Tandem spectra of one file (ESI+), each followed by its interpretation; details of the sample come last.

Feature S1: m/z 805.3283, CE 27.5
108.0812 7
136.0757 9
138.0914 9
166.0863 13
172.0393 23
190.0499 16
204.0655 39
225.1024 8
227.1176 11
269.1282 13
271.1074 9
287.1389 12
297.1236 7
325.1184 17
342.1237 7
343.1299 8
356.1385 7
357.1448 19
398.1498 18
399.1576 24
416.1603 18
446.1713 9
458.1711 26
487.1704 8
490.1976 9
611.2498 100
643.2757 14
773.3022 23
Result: Formula C41H48N4O13, ion [M+H]+. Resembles Ep-PxB-5 (C=CC1=C(C)C(=Cc2[nH]c(C3c4[nH]c(Cc5[nH]c(C=O)c(C)c5CCOC5OC(CO)C(O)C(O)C5O)c(C)c4C(=O)C3C(=O)OC)c(CCC(=O)O)c2C)NC1=O) but not peak for peak; possibly an isomer.
Peak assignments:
  136.0757: C8H10NO+
  138.0914: C8H12NO+
  166.0863: C9H12NO2+
  190.0499: C10H8NO3+
  204.0655: C11H10NO3+
  227.1176: C14H15N2O+
  269.1282: C16H17N2O2+
  271.1074: C15H15N2O3+
  287.1389: C16H19N2O3+
  297.1236: C17H17N2O3+
  325.1184: C18H17N2O4+
  357.1448: C19H21N2O5+
  398.1498: C24H20N3O3+
  399.1576: C24H21N3O3+•
  416.1603: C24H22N3O4+
  446.1713: C25H24N3O5+
  458.1711: C26H24N3O5+
  487.1704: C24H27N2O9+
  490.1976: C27H28N3O6+
  773.3022: C40H45N4O12+ (CH4O lost)

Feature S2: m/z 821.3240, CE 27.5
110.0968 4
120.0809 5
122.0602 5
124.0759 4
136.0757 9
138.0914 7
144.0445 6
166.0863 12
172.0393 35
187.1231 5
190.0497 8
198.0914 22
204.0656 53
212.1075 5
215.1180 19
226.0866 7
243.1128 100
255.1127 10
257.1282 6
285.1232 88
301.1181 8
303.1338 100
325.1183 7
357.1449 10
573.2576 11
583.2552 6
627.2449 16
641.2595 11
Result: C41H49N4O14+; most likely C41H48N4O14 as [M+H]+. No structure assigned. Class: Tetrapyrroles and derivatives.
Peak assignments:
  110.0968: C7H12N+
  120.0809: C8H10N+
  122.0602: C7H8NO+
  124.0759: C7H10NO+
  136.0757: C8H10NO+
  138.0914: C8H12NO+
  144.0445: C9H6NO+
  166.0863: C9H12NO2+
  172.0393: C10H6NO2+
  187.1231: C12H15N2+
  190.0497: C10H8NO3+
  198.0914: C13H12NO+
  204.0656: C11H10NO3+
  212.1075: C14H14NO+
  215.1180: C13H15N2O+
  226.0866: C14H12NO2+
  243.1128: C14H15N2O2+
  255.1127: C15H15N2O2+
  257.1282: C15H17N2O2+
  285.1232: C16H17N2O3+
  301.1181: C16H17N2O4+
  303.1338: C16H19N2O4+
  325.1183: C18H17N2O4+
  357.1449: C19H21N2O5+

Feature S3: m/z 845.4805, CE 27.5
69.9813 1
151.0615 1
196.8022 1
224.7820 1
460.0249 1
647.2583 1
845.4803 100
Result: No annotation.

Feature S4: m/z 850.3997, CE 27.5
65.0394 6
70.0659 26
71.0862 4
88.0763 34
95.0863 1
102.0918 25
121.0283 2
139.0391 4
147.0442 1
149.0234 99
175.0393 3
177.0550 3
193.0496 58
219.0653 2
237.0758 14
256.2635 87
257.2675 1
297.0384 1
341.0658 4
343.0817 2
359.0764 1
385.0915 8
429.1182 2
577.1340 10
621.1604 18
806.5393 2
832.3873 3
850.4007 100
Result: No annotation.

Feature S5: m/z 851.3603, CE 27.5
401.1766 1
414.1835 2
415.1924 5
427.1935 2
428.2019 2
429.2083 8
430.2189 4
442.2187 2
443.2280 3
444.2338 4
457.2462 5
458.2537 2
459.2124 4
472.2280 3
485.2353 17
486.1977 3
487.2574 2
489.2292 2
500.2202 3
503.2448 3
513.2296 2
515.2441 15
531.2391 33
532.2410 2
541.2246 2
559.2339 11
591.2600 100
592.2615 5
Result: Not annotated.

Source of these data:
Source given for the study: Hemerocallis fulva
Mass spectrometer: Q Exactive
Dataset: Reference metabolome of Hemerocallis fulva, several tissues, redundant spectra removed
